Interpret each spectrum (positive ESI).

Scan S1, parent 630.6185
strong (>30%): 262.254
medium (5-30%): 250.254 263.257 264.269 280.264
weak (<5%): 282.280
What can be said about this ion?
The ion is C42H80NO2+. Likely class: Fatty Acyls. RT 1474 s.
Assigned peaks: 282.280: C18H36NO+; 280.264: C18H34NO+; 264.269: C18H34N+; 262.254: C18H32N+; 250.254: C17H32N+

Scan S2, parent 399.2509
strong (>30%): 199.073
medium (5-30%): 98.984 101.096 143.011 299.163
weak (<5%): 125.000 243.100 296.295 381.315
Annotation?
C18H39O7P, [M+H]+: Tri(butoxyethyl)phosphate or an isomer (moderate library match). C(CCC)OCCOP(=O)(OCCOCCCC)OCCOCCCC. (Organic acids and derivatives / Organic phosphoric acids and derivatives). RT 1513 s.
Assigned peaks: 299.163: C12H28O6P+; 243.100: C8H20O6P+; 199.073: C6H16O5P+; 143.011: C2H8O5P+; 125.000: C2H6O4P+; 101.096: C6H13O+; 98.984: H4O4P+

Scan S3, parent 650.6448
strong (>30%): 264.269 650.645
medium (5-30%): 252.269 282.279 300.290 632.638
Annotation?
[M+H]+ of Cer 18:1;O2/24:0, C42H83NO3 (rule-based lipid annotation). RT 1515 s.
Assigned peaks: 650.645: precursor; 300.290: C18H38NO2+; 282.279: C18H36NO+; 264.269: C18H34N+; 252.269: C17H34N+

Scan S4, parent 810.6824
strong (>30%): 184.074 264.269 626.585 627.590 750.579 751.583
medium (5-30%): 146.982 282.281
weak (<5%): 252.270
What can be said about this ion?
hexosylceramide; HexCer 18:1;O2/24:1; C48H91NO8; [M+H]+. RT 1407 s.
Assigned peaks: 264.269: C18H34N+; 252.270: C17H34N+

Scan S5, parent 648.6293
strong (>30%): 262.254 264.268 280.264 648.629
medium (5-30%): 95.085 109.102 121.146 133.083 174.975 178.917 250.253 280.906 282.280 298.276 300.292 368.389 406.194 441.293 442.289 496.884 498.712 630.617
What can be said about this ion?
Level 3: Cer 42:2;O2 | C42H81NO3 | [M+H]+. Only the total of carbons and double bonds is known. RT 1475 s.
Assigned peaks: 648.629: precursor; 630.617: C42H80NO2+ (loss of H2O); 368.389: C24H50NO+; 282.280: C18H36NO+; 280.264: C18H34NO+; 264.268: C18H34N+; 262.254: C18H32N+; 250.253: C17H32N+; 109.102: C8H13+

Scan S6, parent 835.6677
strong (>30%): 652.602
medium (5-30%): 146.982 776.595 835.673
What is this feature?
Lipid SM 42:2;O2 (C47H93N2O6P, [M+Na]+); chains and positions are not fixed. RT 1413 s.
Assigned peaks: 835.673: precursor; 776.595: C44H84NNaO6P+ (loss of C3H9N); 146.982: C2H5NaO4P+

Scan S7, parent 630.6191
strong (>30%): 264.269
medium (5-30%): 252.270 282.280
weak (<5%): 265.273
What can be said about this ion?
Fragments are those of a ceramide. Mass fits Cer 18:1;O2/24:1, C42H81NO3, as [M+H-H2O]+. Double-bond positions are not determined. RT 1465 s.
Assigned peaks: 282.280: C18H36NO+; 264.269: C18H34N+; 252.270: C17H34N+

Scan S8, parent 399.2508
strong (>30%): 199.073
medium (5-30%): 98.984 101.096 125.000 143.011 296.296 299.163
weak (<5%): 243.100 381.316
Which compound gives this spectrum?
Level 3: C18H39O7P | [M+H]+ | Tri(butoxyethyl)phosphate or isomer | CCCCOCCOP(=O)(OCCOCCCC)OCCOCCCC. Belongs to Organic phosphoric acids and derivatives. RT 1545 s.
Assigned peaks: 299.163: C12H28O6P+; 243.100: C8H20O6P+; 199.073: C6H16O5P+; 143.011: C2H8O5P+; 125.000: C2H6O4P+; 101.096: C6H13O+; 98.984: H4O4P+

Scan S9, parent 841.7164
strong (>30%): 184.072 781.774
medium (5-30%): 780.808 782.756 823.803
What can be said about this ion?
sphingomyelin; SM 44:2;O2; C49H97N2O6P; [M+H]+. Sum composition; the individual chains are not resolved. RT 1460 s.

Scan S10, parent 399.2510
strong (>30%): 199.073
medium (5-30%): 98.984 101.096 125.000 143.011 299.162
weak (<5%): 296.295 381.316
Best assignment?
C18H39O7P, [M+H]+: Tri(butoxyethyl)phosphate or an isomer (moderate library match). CCCCOCCOP(=O)(OCCOCCCC)OCCOCCCC. RT 1499 s.
Assigned peaks: 299.162: C12H28O6P+; 199.073: C6H16O5P+; 143.011: C2H8O5P+; 125.000: C2H6O4P+; 101.096: C6H13O+; 98.984: H4O4P+

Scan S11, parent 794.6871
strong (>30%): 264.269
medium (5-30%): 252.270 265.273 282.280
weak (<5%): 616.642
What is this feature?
Ion C48H92NO7+, likely [M+H-H2O]+ of C48H93NO8; structure open. Likely class: Sphingolipids. RT 1463 s.
Assigned peaks: 616.642: C42H82NO+; 282.280: C18H36NO+; 264.269: C18H34N+; 252.270: C17H34N+

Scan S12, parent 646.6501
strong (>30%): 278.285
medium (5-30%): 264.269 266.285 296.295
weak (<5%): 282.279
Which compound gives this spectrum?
The ion is C43H84NO2+. Likely class: Sphingolipids. RT 1531 s.
Assigned peaks: 296.295: C19H38NO+; 282.279: C18H36NO+; 278.285: C19H36N+; 266.285: C18H36N+; 264.269: C18H34N+

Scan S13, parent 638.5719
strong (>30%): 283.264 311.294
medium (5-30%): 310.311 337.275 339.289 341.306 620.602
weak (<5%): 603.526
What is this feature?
Ion C39H76NO5+, likely [M+NH4]+ of C39H72O5; structure open. RT 1410 s.
Assigned peaks: 341.306: C21H41O3+; 339.289: C21H39O3+; 337.275: C21H37O3+; 311.294: C20H39O2+; 310.311: C20H40NO+; 283.264: C18H35O2+

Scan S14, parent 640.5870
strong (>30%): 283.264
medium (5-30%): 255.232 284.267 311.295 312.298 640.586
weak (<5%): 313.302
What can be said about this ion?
Best ion formula, uncertain: C39H78NO5+. RT 1456 s.
Assigned peaks: 640.586: precursor; 311.295: C20H39O2+; 283.264: C18H35O2+; 255.232: C16H31O2+

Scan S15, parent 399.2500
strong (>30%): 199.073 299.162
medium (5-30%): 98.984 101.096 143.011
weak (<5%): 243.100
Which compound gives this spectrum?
[M+H]+ of Tri(butoxyethyl)phosphate (C18H39O7P); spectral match. C(COCCCC)OP(=O)(OCCOCCCC)OCCOCCCC Stereochemistry is not determined. Belongs to Organic acids and derivatives > Organic phosphoric acids and derivatives. RT 1523 s.
Assigned peaks: 299.162: C12H28O6P+ (piece *OP(=O)(OCCOCCCC)OCCOCCCC); 243.100: C8H20O6P+; 199.073: C6H16O5P+; 143.011: C2H8O5P+; 101.096: C6H13O+ (piece *CCOCCCC); 98.984: H4O4P+

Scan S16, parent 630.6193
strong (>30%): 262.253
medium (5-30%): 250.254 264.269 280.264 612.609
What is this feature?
The ion is C42H80NO2+. Likely class: Fatty Acyls. RT 1486 s.
Assigned peaks: 612.609: C42H78NO+ (loss of H2O); 280.264: C18H34NO+; 264.269: C18H34N+; 262.253: C18H32N+; 250.254: C17H32N+

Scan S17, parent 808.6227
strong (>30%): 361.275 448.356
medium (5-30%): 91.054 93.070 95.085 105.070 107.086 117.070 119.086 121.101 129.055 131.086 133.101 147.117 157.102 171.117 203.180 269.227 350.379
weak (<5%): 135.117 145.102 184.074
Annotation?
The ion is C47H87NO7P+. Likely class: Glycerophospholipids. RT 1443 s.
Assigned peaks: 448.356: C24H51NO4P+; 361.275: C23H37O3+; 350.379: C24H48N+; 269.227: C20H29+; 203.180: C15H23+; 184.074: C5H15NO4P+; 171.117: C13H15+; 157.102: C12H13+; 147.117: C11H15+; 145.102: C11H13+; 135.117: C10H15+; 133.101: C10H13+; 131.086: C10H11+; 129.055: C6H9O3+; 121.101: C9H13+; 119.086: C9H11+; 117.070: C9H9+; 107.086: C8H11+; 105.070: C8H9+; 95.085: C7H11+; 93.070: C7H9+; 91.054: C7H7+

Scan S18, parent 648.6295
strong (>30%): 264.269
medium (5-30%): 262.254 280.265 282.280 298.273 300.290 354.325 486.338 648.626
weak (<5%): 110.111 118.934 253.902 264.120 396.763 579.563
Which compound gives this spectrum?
ceramide; Cer 18:1;O2/24:1; C42H81NO3; [M+H]+. RT 1466 s.
Assigned peaks: 648.626: precursor; 300.290: C18H38NO2+; 282.280: C18H36NO+; 264.269: C18H34N+; 262.254: C18H32N+

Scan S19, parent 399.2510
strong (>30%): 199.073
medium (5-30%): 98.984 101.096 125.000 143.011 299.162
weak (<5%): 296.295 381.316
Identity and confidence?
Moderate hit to Tri(butoxyethyl)phosphate, CCCCOCCOP(=O)(OCCOCCCC)OCCOCCCC; C18H39O7P as [M+H]+. The formula is firmer than the structure. Belongs to Organic phosphoric acids and derivatives. RT 1535 s.
Assigned peaks: 299.162: C12H28O6P+; 199.073: C6H16O5P+; 143.011: C2H8O5P+; 125.000: C2H6O4P+; 101.096: C6H13O+; 98.984: H4O4P+

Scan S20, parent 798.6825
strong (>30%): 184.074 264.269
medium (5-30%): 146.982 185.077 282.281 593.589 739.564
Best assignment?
[M+H]+ of HexCer 18:1;O2/23:0, C47H91NO8 (rule-based lipid annotation). Double-bond positions are not determined. RT 1438 s.
Assigned peaks: 593.589: C39H77O3+; 264.269: C18H34N+

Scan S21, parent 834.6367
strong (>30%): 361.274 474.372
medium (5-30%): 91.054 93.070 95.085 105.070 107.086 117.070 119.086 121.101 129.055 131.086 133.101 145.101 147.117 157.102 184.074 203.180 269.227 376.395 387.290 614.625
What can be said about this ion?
The ion is C49H89NO7P+. Likely class: Glycerophospholipids. RT 1441 s.
Assigned peaks: 614.625: C42H80NO+; 474.372: C26H53NO4P+; 387.290: C25H39O3+; 376.395: C26H50N+; 361.274: C23H37O3+; 269.227: C20H29+; 203.180: C15H23+; 184.074: C5H15NO4P+; 157.102: C12H13+; 147.117: C11H15+; 145.101: C11H13+; 133.101: C10H13+; 131.086: C10H11+; 129.055: C6H9O3+; 121.101: C9H13+; 119.086: C9H11+; 117.070: C9H9+; 107.086: C8H11+; 105.070: C8H9+; 95.085: C7H11+; 93.070: C7H9+; 91.054: C7H7+

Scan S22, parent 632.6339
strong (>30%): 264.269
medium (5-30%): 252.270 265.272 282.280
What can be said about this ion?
Head-group and chain ions give ceramide: Cer 18:1;O2/24:0, C42H83NO3, [M+H-H2O]+. Double-bond positions are not determined. RT 1518 s.
Assigned peaks: 282.280: C18H36NO+; 264.269: C18H34N+; 252.270: C17H34N+

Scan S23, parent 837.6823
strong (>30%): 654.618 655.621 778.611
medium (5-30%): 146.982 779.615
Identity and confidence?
Ion C47H95N2NaO6P+, likely [M+Na]+ of C47H95N2O6P; structure open. RT 1448 s.
Assigned peaks: 778.611: C44H86NNaO6P+ (loss of C3H9N); 146.982: C2H5NaO4P+

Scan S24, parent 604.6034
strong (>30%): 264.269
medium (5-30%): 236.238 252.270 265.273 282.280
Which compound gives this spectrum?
Fragments are those of a ceramide. Mass fits Cer 18:1;O2/22:0, C40H79NO3, as [M+H-H2O]+. RT 1467 s.
Assigned peaks: 282.280: C18H36NO+; 264.269: C18H34N+; 252.270: C17H34N+; 236.238: C16H30N+

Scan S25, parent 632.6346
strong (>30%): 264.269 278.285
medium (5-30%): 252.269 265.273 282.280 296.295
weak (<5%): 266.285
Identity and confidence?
Fragments are those of a ceramide. Mass fits Cer 42:1;O2, C42H83NO3, as [M+H-H2O]+. RT 1508 s.
Assigned peaks: 296.295: C19H38NO+; 282.280: C18H36NO+; 278.285: C19H36N+; 266.285: C18H36N+; 264.269: C18H34N+; 252.269: C17H34N+

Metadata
Organism: Homo sapiens
Acquired on: LTQ Velos ETD
Clinical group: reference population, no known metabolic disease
Material: blood plasma
Method: LC-MS/MS lipidomics positive mode
Data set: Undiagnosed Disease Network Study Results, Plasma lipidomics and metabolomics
